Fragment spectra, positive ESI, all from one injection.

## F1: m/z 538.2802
++ [5–25 %]: [502.272 413.268 [C21H42NaO4S+] 485.248 518.252 359.245 521.279 522.263 488.249 198.136 337.260 [C17H37O6+] 397.232 236.950 520.274 359.060 137.047 149.007 338.139 [C15H25NNaO4S+] 524.284 364.155 [C17H27NNaO4S+]]
+++ [25–60 %]: [484.255]
++++ [> 60 %]: [148.004 [C2H7NNaO3S+]]
The ion is C26H45NNaO7S+. Likely class: Steroids and steroid derivatives. (p = 0.99). It comes off at 224 s.

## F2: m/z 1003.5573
+ [≤ 5 %]: [450.253 [C21H40NO7S+] 1003.562 [C50H87N2O14S2+ precursor] 342.251]
++ [5–25 %]: [485.276 323.236 449.255 341.247 [C23H33O2+] 468.265 504.285 [C21H46NO10S+] 486.276 126.021 [C2H8NO3S+] 324.241]
+++ [25–60 %]: [467.266 503.288]
++++ [> 60 %]: [466.262 [C25H40NO5S+] 502.285 484.273 448.252 [C25H38NO4S+]]
The ion is C50H87N2O14S2+. Likely class: Steroids and steroid derivatives. (p = 0.94). It comes off at 232 s.

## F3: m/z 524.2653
+ [≤ 5 %]: [165.137 265.153 346.223 [C17H32NO6+] 345.222 215.136 157.100 489.242 213.172 184.076 205.125 401.270 279.213 227.140]
++ [5–25 %]: [488.244 524.268 [C25H43NNaO7S+ precursor] 381.240 471.235 400.258 507.255 323.236 [C23H31O+] 149.999 [C5H5NNaOS+] 281.235 508.254 363.235 [C22H35O2S+]]
+++ [25–60 %]: [399.248 506.255 [C25H41NNaO6S+ (H2O lost)] 470.231]
++++ [> 60 %]: [148.004]
Likely formula C25H43NO7S ([M+Na]+, ion C25H43NNaO7S+). (p = 0.91). It comes off at 203 s.
Candidates for C25H43NO7S [M+Na]+, with the chance of each: CC(CC(=O)NCCS(=O)(=O)O)C1CCC2C3C(O)C(O)C4CC(O)CCC4(C)C3CCC12C (in silico) 0.10; CC12CCC(O)CC1CC(O)C1C2CC(O)C2(C)C(CCCC(=O)NCCS(=O)(=O)O)CCC12 0.03; something else 0.87

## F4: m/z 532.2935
++ [5–25 %]: [336.241 208.063 [C7H14NO4S+] 235.148 [C18H19+] 199.147 197.134 225.165 211.147 353.249 [C24H33O2+] 241.161 478.263 [C26H40NO5S+ (3 H2O lost)] 253.156 237.166 [C15H25S+] 159.117 [C12H15+] 183.119 225.131 [C13H21OS+] 461.253 318.229 476.242 323.240 [C20H35OS+] 378.180 293.223 337.246]
+++ [25–60 %]: [209.132 [C16H17+] 317.226 [C24H29+] 227.144 [C16H19O+] 126.022 [C2H8NO3S+]]
++++ [> 60 %]: [335.236 [C24H31O+] 460.249 [C23H40O7S+•]]
Likely formula C26H45NO8S ([M+H]+, ion C26H46NO8S+). (p = 0.97). It comes off at 209 s.
Candidates for C26H45NO8S [M+H]+, with the chance of each: CC(CCC(=O)NCCS(=O)(=O)O)C1CCC2(O)C3C(O)CC4CC(O)CC(O)C4(C)C3CCC12C 0.04; CC(CCC(=O)NCCS(=O)(=O)O)C1CCC2C3C(O)C(O)C4CC(O)CCC4(C)C3CC(O)C12C (in silico) 0.03; CC(CCC(=O)NCCS(=O)(=O)O)C1CCC2C3C(O)CC4CC(O)CC(O)C4(C)C3CC(O)C12C (in silico) 0.03; something else 0.90

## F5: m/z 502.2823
++ [5–25 %]: [197.133 [C15H17+] 213.126 466.259 300.241 145.100 227.141 467.265 133.103 217.158 [C15H21O+] 231.175 [C16H23O+]]
+++ [25–60 %]: [185.132 [C14H17+] 187.150 199.147 213.166 341.250 [C20H37O2S+] 281.225 126.020 324.242 215.143 [C15H19O+] 354.171 173.133 [C13H17+] 305.228 [C20H33S+] 229.159 [C16H21O+] 211.148 [C16H19+] 282.226 [C17H32NS+]]
++++ [> 60 %]: [323.238 [C23H31O+] 299.240 [C18H35OS+] 448.253 [C25H38NO4S+ (3 H2O lost)]]
Likely formula C25H43NO7S ([M+H]+, ion C25H44NO7S+). Likely class: Steroids and steroid derivatives. (p = 0.94). It comes off at 206 s.
Candidates for C25H43NO7S [M+H]+, with the chance of each: CC(CC(=O)NCCS(=O)(=O)O)C1CCC2C3C(O)C(O)C4CC(O)CCC4(C)C3CCC12C (in silico) 0.21; CC12CCC(O)CC1CC(O)C1C2CC(O)C2(C)C(CCCC(=O)NCCS(=O)(=O)O)CCC12 0.05; CC(CC(=O)NCCS(=O)(=O)O)C1CCC2C3C(O)CC4CC(O)CCC4(C)C3CC(O)C12C 0.03; something else 0.71

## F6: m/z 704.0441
+ [≤ 5 %]: [595.982 [C15H13ClF2N3O18+]]
++ [5–25 %]: [602.026 645.013 [C16H18ClF2N3O20+•] 646.019 582.021 288.938 539.987]
++++ [> 60 %]: [644.015 [C17H19ClF2N2O20+•]]
Ion C19H22ClF3N3O20+; neutral C19H21ClF3N3O20, RDBE 9; structure open. It comes off at 38 s.

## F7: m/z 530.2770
++ [5–25 %]: [171.117 [C13H15+] 477.252 225.127 [C16H17O+] 269.190 [C19H25O+] 287.200 [C19H27O2+] 341.244 458.234 [C23H38O7S+•] 215.141 279.211 [C21H27+] 394.169 495.259 211.146 306.228 209.133 [C16H17+] 350.142 334.225 249.164 [C19H21+] 368.156]
+++ [25–60 %]: [305.225 [C23H29+] 494.258 [C26H40NO6S+ (2 H2O lost)] 351.233 [C24H31O2+] 333.221 [C24H29O+] 126.024 223.147 [C17H19+] 323.237 [C23H31O+] 251.179 [C19H23+]]
++++ [> 60 %]: [476.246 [C26H38NO5S+ (3 H2O lost)] 197.132 [C15H17+]]
Likely formula C26H43NO8S ([M+H]+, ion C26H44NO8S+). Likely class: Steroids and steroid derivatives. (p = 0.91). It comes off at 219 s.
Candidates for C26H43NO8S [M+H]+, with the chance of each: CC(C=CC(=O)NCCS(=O)(=O)O)C1CCC2C3C(O)C(O)C4CC(O)CCC4(C)C3CC(O)C12C 0.27; CC(C=CC(=O)NCCS(=O)(=O)O)C1CCC2C3C(O)C(O)C4CC(O)C(O)CC4(C)C3CCC12C (in silico) 0.03; something else 0.70

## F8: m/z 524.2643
+ [≤ 5 %]: [448.248 [C23H39NNaO4S+ (C2H4O3 lost)] 504.211 324.239 305.222 487.200 417.260 364.227 173.135 149.995 199.145]
++ [5–25 %]: [363.228 506.255 [C25H41NNaO6S+ (H2O lost)] 400.252 323.237 281.228 [C16H34NaS+] 524.263 [C25H43NNaO7S+ precursor] 507.254 522.213 345.218 471.235 489.253 382.240 486.196]
+++ [25–60 %]: [488.242 381.238 470.234]
++++ [> 60 %]: [399.250 [C23H36NaO4+] 148.004]
C25H43NO7S, [M+Na]+: CC(CC(=O)NCCS(=O)(=O)O)C1CCC2C3C(O)CC4CC(O)CCC4(C)C3CC(O)C12C or an isomer (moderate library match). It comes off at 232 s.

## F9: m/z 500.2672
++ [5–25 %]: [279.210 239.143 [C17H19O+] 323.237 446.235 [C25H36NO4S+ (3 H2O lost)] 229.125 303.210 [C23H27+] 171.117 [C13H15+] 322.221 277.194 340.237 197.134 199.144 227.144 [C16H19O+] 311.234 211.146 297.222 215.145 341.242 183.116 [C14H15+] 265.162 [C16H25OS+] 464.241 235.149 [C18H19+] 279.175 305.228]
+++ [25–60 %]: [339.232 [C23H31O2+] 213.127 [C15H17O+] 126.022 [C2H8NO3S+]]
++++ [> 60 %]: [321.222 [C23H29O+]]
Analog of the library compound (CC(CCC(=O)NCCS(=O)(=O)O)C1CCC2C3C(O)CC4CC(=O)CCC4(C)C3CC(O)C12C); mass difference -14.0157, -CH2. 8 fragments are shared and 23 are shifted. Formula C25H41NO7S, [M+H]+. The formula is firmer than the structure. It comes off at 217 s.

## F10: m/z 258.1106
+ [≤ 5 %]: [111.078 136.058 181.117 200.049 254.964]
++ [5–25 %]: [98.985 [H4O4P+] 258.111 [C8H21NO6P+ precursor] 126.002 187.099 154.050 [C7H8NO3+] 199.987 213.943 185.009 241.109 105.107 215.959 166.061 120.057]
++++ [> 60 %]: [125.000 [C2H6O4P+] 184.073 [C5H15NO4P+ (C3H6O2 lost)] 104.107 [C5H14NO+]]
The ion is C8H21NO6P+. Likely class: Glycerophospholipids. (p = 1.00). It comes off at 16 s.

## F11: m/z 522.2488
+ [≤ 5 %]: [121.100 [C9H13+] 183.121 [C11H19S+] 214.170 189.163 [C14H21+] 380.224 307.090 489.245 362.216 157.104 303.209 163.111 201.112 298.102]
++ [5–25 %]: [398.240 504.232 361.210 486.224 213.123 399.242 488.237 505.237 506.246]
+++ [25–60 %]: [148.004 [C2H7NNaO3S+] 379.223 522.249 [C25H41NNaO7S+ precursor]]
++++ [> 60 %]: [397.236 [C23H34NaO4+]]
The ion is C25H41NNaO7S+. (p = 0.99). It comes off at 228 s.

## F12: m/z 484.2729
++ [5–25 %]: [171.118 [C13H15+] 279.209 305.227 [C23H29+] 282.231 199.149 213.163 449.252 197.131 [C15H17+] 215.144 169.099 157.097 159.119 126.023 241.160 [C17H21O+] 280.214 185.129 211.148 [C16H19+] 229.157 341.251 [C20H37O2S+] 203.141 231.174 [C16H23O+] 173.134 187.148 [C14H19+]]
+++ [25–60 %]: [448.251 [C25H38NO4S+ (2 H2O lost)] 324.238 213.127 [C15H17O+]]
++++ [> 60 %]: [323.237 [C23H31O+] 281.226 [C21H29+]]
The ion is C25H42NO6S+. Likely class: Steroids and steroid derivatives. (p = 1.00). It comes off at 231 s.

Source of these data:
Species named by the depositors: Chordata
Mass spectrometer: maXis
Animal group: reptile
Health: no disease reported
Material: feces (bile acid extract)
Extract: methanol (100%)
Method: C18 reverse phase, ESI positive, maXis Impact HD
Title: TEST Bile Acids
Tags: Bile Acids
MassIVE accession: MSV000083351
